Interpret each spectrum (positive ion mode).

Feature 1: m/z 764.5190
57.070:23 (C4H9+); 67.054:18 (C5H7+); 86.096:68 (C5H12N+); 91.054:16 (C7H7+)
95.086:19 (C7H11+); 125.000:43 (C2H6O4P+); 184.073:100 (C5H15NO4P+); 623.503:90 (C41H67O4+)
Identity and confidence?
The ion is C43H75NO8P+. Class: Glycerophospholipids. Retention 16.8 min. Collision energy 40.

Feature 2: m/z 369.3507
55.055:34 (C4H7+); 57.070:16 (C4H9+); 67.054:55 (C5H7+); 69.070:29 (C5H9+)
81.070:100 (C6H9+); 83.086:30 (C6H11+); 91.054:35 (C7H7+); 93.070:43 (C7H9+)
95.086:73 (C7H11+); 105.070:58 (C8H9+); 107.086:37 (C8H11+); 109.101:55 (C8H13+)
119.085:27 (C9H11+); 121.101:13 (C9H13+); 124.087:27; 133.101:24 (C10H13+)
135.117:27 (C10H15+); 147.117:72 (C11H15+); 161.132:48 (C12H17+); 175.148:14 (C13H19+)
324.327:13; 369.350:55 (C27H45+ (precursor))
What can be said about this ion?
The ion is C27H45+. Class: Steroids and steroid derivatives. Retention 16.8 min. Collision energy 40.

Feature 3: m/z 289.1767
71.901:7; 83.060:11 (C4H7N2+); 92.076:29; 124.087:100 (C6H10N3+)
125.070:9; 154.198:7; 165.114:13 (C8H13N4+); 166.097:27 (C8H12N3O+)
Identity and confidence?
Ion C14H21N6O+, likely [M+H]+ of C14H20N6O; structure open. Retention 16.8 min. Collision energy 40.

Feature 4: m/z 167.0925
83.061:6 (C4H7N2+ (loss of C3H4N2O)); 84.056:7 (C3H6N3+ (loss of C4H5NO)); 107.060:3; 124.087:27 (C6H10N3+ (loss of HNCO))
125.082:100 (C5H9N4+ (loss of C2H2O))
Annotation?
The ion is C7H11N4O+. Class: Organonitrogen compounds. Retention 17.0 min. Collision energy 40.

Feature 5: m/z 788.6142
60.081:12 (C3H10N+); 71.073:6; 86.097:59 (C5H12N+); 98.984:5 (H4O4P+)
104.107:4; 125.000:41 (C2H6O4P+); 184.073:100 (C5H15NO4P+); 185.077:4
788.614:4 (C44H87NO8P+ (precursor))
Annotation?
Level 3: PC 36:1 | C44H86NO8P | [M+H]+. Retention 17.0 min. Collision energy 40.

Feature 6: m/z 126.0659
69.045:3; 82.053:4; 83.060:100 (C4H7N2+ (loss of HNCO)); 84.056:71 (C3H6N3+ (loss of C2H2O))
84.063:9; 95.061:4; 97.076:30
What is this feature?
Ion C5H8N3O+, likely [M+H]+ of C5H7N3O; structure open. Retention 17.0 min. Collision energy 40.

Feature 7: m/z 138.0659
54.034:8 (C3H4N+ (loss of C3H4N2O)); 55.029:31 (C2H3N2+ (loss of C4H5NO)); 56.037:7; 56.050:48 (C3H6N+ (loss of C3H2N2O))
68.050:9 (C4H6N+ (loss of C2H2N2O)); 69.045:88 (C3H5N2+ (loss of C3H3NO)); 70.029:9 (C3H4NO+ (loss of C3H4N2)); 83.060:4
93.045:8 (C5H5N2+ (loss of CH3NO)); 95.060:13 (C5H7N2+ (loss of HNCO)); 96.056:100 (C4H6N3+ (loss of C2H2O)); 97.040:9 (C4H5N2O+ (loss of C2H3N))
97.064:6; 110.071:8 (C5H8N3+ (loss of CO)); 111.055:16 (C5H7N2O+ (loss of HCN)); 120.056:7 (C6H6N3+ (loss of H2O))
138.066:40 (C6H8N3O+ (precursor))
What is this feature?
The ion is C6H8N3O+. Retention 17.1 min. Collision energy 40.

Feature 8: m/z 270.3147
57.070:72 (C4H9+); 71.086:12 (C5H11+); 85.101:10 (C6H13+); 164.065:10
193.106:9; 204.973:9; 270.315:100 (C18H40N+ (precursor))
What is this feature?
The ion is C18H40N+. Class: Organonitrogen compounds. Retention 17.0 min. Collision energy 40.

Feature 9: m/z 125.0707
83.061:100 (C4H7N2+ (loss of C2H2O)); 84.056:25; 97.076:6 (C5H9N2+ (loss of CO)); 125.071:4 (C6H9N2O+ (precursor))
Which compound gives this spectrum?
The ion is C6H9N2O+. Retention 17.0 min. Collision energy 40.

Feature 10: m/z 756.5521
60.081:11 (C3H10N+); 71.073:5; 86.096:58 (C5H12N+); 98.984:4 (H4O4P+)
125.000:35 (C2H6O4P+); 184.073:100 (C5H15NO4P+); 756.549:4 (C42H79NO8P+ (precursor))
Annotation?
PC 34:3, C42H78NO8P, [M+H]+; phosphatidylcholine by its class-specific fragments. Retention 17.0 min. Collision energy 40.

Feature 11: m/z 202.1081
68.050:11 (C4H6N+); 79.029:10 (C4H3N2+); 93.045:28 (C5H5N2+); 95.060:7 (C5H7N2+)
96.044:5; 119.060:5 (C7H7N2+ (loss of C3H5N3)); 120.056:33 (C6H6N3+ (loss of C4H6N2)); 121.064:7
132.056:12 (C7H6N3+ (loss of C3H6N2)); 134.071:7 (C7H8N3+ (loss of C3H4N2)); 161.082:100 (C8H9N4+ (loss of C2H3N)); 162.086:3
179.093:33; 202.108:10 (C10H12N5+ (precursor))
Best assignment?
The ion is C10H12N5+. Retention 17.0 min. Collision energy 40.

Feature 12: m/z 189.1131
65.026:13 (C4H3N+•); 66.034:80 (C4H4N+); 67.029:71 (C3H3N2+); 80.050:13 (C5H6N+)
106.040:9 (C5H4N3+ (loss of C5H9N)); 106.053:12 (C6H6N2+•); 107.061:90 (C6H7N2+ (loss of C4H6N2)); 124.086:7 (C6H10N3+ (loss of C4H3N))
146.072:15 (C8H8N3+ (loss of C2H5N)); 146.111:7; 147.067:13 (C7H7N4+ (loss of C3H6)); 147.079:12 (C8H9N3+•)
148.087:100 (C8H10N3+ (loss of C2H3N)); 149.082:13 (C7H9N4+ (loss of C3H4)); 189.113:64 (C10H13N4+ (precursor))
Annotation?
The ion is C10H13N4+. Retention 17.0 min. Collision energy 40.

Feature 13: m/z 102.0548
60.045:100 (C2H6NO+ (loss of C2H2O)); 61.048:5
Which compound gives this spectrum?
The ion is C4H8NO2+. May be an in-source fragment. Retention 17.0 min. Collision energy 40.

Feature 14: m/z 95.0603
52.019:6 (C3H2N+ (loss of C2H5N)); 53.026:3; 54.034:82 (C3H4N+ (loss of C2H3N)); 55.029:8 (C2H3N2+ (loss of C3H4))
55.042:5; 68.050:9 (C4H6N+ (loss of HCN)); 70.029:3; 81.045:9 (C4H5N2+ (loss of CH2))
95.060:100 (C5H7N2+ (precursor))
What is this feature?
The ion is C5H7N2+. Retention 17.0 min. Collision energy 40.

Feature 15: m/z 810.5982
60.081:10 (C3H10N+); 71.073:6; 86.096:65 (C5H12N+); 98.984:5 (H4O4P+)
104.107:3; 125.000:38 (C2H6O4P+); 146.982:3; 184.073:100 (C5H15NO4P+)
185.077:5; 810.601:5 (C46H85NO8P+ (precursor))
Which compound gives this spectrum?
Ion C46H85NO8P+, likely [M+H]+ of C46H84NO8P; structure open. Class: Glycerophospholipids. Retention 16.9 min. Collision energy 40.

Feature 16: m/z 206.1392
59.061:20 (C2H7N2+); 66.034:16 (C4H4N+); 107.061:100 (C6H7N2+ (loss of C4H9N3)); 115.965:21
124.087:11 (C6H10N3+ (loss of C4H6N2)); 125.139:10; 131.096:10; 133.975:24
148.087:39 (C8H10N3+ (loss of C2H6N2)); 165.114:14 (C8H13N4+ (loss of C2H3N))
Identity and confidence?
The ion is C10H16N5+. This ion alone may not settle the call. Retention 17.0 min. Collision energy 40.

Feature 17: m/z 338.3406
55.055:80 (C4H7+); 57.070:73 (C4H9+); 67.054:25 (C5H7+); 69.070:100 (C5H9+)
71.086:35 (C5H11+); 79.054:14 (C6H7+); 81.070:39 (C6H9+); 83.085:75 (C6H11+)
86.060:13 (C4H8NO+); 93.070:23 (C7H9+); 95.086:31 (C7H11+); 97.065:15 (C6H9O+)
97.101:40 (C7H13+); 100.076:17 (C5H10NO+); 107.086:16 (C8H11+); 109.101:14 (C8H13+)
111.117:13 (C8H15+); 121.101:18 (C9H13+); 135.116:18 (C10H15+); 303.305:17 (C22H39+ (loss of H2O + NH3))
321.314:20 (C22H41O+ (loss of NH3)); 338.340:69 (C22H44NO+ (precursor))
Identity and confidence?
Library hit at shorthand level: FA 22:1 amide | C22H43NO | [M+H]+. Double-bond position and branching are not determined. Belongs to fatty acid amide. Retention 16.8 min. Collision energy 40.

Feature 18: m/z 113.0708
54.034:12 (C3H4N+ (loss of C2H5NO)); 83.061:100 (C4H7N2+ (loss of CH2O)); 113.071:3 (C5H9N2O+ (precursor))
Identity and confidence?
The ion is C5H9N2O+. Retention 17.0 min. Collision energy 40.
Candidates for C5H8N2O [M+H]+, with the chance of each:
2H-pyrimidin-1-ylmethanol, OCN1C=CC=NC1, p=0.24
N#CCCN1COC1 (in silico), p=0.03
none of these, p=0.73

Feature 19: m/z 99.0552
54.034:10 (C3H4N+ (loss of CH3NO)); 56.050:5 (C3H6N+ (loss of HNCO)); 57.045:31 (C2H5N2+ (loss of C2H2O)); 58.029:14 (C2H4NO+ (loss of C2H3N))
58.053:17; 60.045:18 (C2H6NO+ (loss of C2HN)); 71.060:9 (C3H7N2+ (loss of CO)); 72.044:100 (C3H6NO+ (loss of HCN))
72.068:11; 81.045:25 (C4H5N2+ (loss of H2O)); 82.048:3; 99.055:62 (C4H7N2O+ (precursor))
Best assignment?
The ion is C4H7N2O+. Retention 17.0 min. Collision energy 40.

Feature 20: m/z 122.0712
54.034:6 (C3H4N+ (loss of C3H4N2)); 81.045:20 (C4H5N2+ (loss of C2H3N)); 82.052:100; 95.060:3
120.056:7; 122.071:19 (C6H8N3+ (precursor))
Identity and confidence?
The ion is C6H8N3+. Retention 17.1 min. Collision energy 40.

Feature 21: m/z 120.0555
52.018:11 (C3H2N+ (loss of C3H4N2)); 60.045:6; 66.034:3 (C4H4N+ (loss of C2H2N2)); 68.050:2
79.029:45 (C4H3N2+ (loss of C2H3N)); 80.037:9 (C4H4N2+•); 81.045:49 (C4H5N2+ (loss of C2HN)); 93.045:24 (C5H5N2+ (loss of HCN))
94.040:2 (C4H4N3+ (loss of C2H2)); 106.040:3 (C5H4N3+ (loss of CH2)); 120.056:100 (C6H6N3+ (precursor))
Best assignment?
The ion is C6H6N3+. Retention 17.1 min. Collision energy 40.

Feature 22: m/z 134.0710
52.019:7 (C3H2N+ (loss of C4H6N2)); 65.026:6; 66.034:5 (C4H4N+ (loss of C3H4N2)); 67.042:4
68.037:4; 69.021:5; 83.024:3; 84.032:11
92.037:7; 93.045:100 (C5H5N2+ (loss of C2H3N)); 94.052:49 (C5H6N2+•); 105.045:3
107.048:3; 132.056:13; 134.071:44 (C7H8N3+ (precursor))
What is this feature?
The ion is C7H8N3+. Retention 17.1 min. Collision energy 40.

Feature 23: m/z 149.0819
67.029:100 (C3H3N2+ (loss of C4H6N2)); 107.060:6 (C6H7N2+ (loss of CH2N2)); 108.056:3; 108.068:14 (C6H8N2+•)
149.082:4 (C7H9N4+ (precursor))
Annotation?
The ion is C7H9N4+. Retention 17.0 min. Collision energy 40.

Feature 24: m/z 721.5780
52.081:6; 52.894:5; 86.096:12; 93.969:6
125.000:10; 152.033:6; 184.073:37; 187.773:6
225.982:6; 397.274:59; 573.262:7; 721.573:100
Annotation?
Unknown. Retention 16.9 min. Collision energy 40.

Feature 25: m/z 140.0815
57.045:18 (C2H5N2+ (loss of C4H5NO)); 58.029:21 (C2H4NO+ (loss of C4H6N2)); 71.061:6 (C3H7N2+ (loss of C3H3NO)); 81.045:3
98.071:100 (C4H8N3+ (loss of C2H2O)); 99.055:22 (C4H7N2O+ (loss of C2H3N)); 122.071:41 (C6H8N3+ (loss of H2O)); 140.082:37 (C6H10N3O+ (precursor))
Best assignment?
Ion C6H10N3O+, likely [M+H]+ of C6H9N3O; structure open. Class: Organonitrogen compounds. Retention 17.0 min. Collision energy 40.
Candidates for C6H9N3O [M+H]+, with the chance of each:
N-(1-methylpyrazol-4-yl)acetamide, CC(=O)Nc1cnn(C)c1, p=0.07
N-(2-methyl-1H-imidazol-5-yl)acetamide, CC(=O)Nc1cnc(C)[nH]1, p=0.06
none of these, p=0.87

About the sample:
Sample origin: Canis lupus familiaris
Instrument: Thermo Q Exactive Orbitrap
Sample: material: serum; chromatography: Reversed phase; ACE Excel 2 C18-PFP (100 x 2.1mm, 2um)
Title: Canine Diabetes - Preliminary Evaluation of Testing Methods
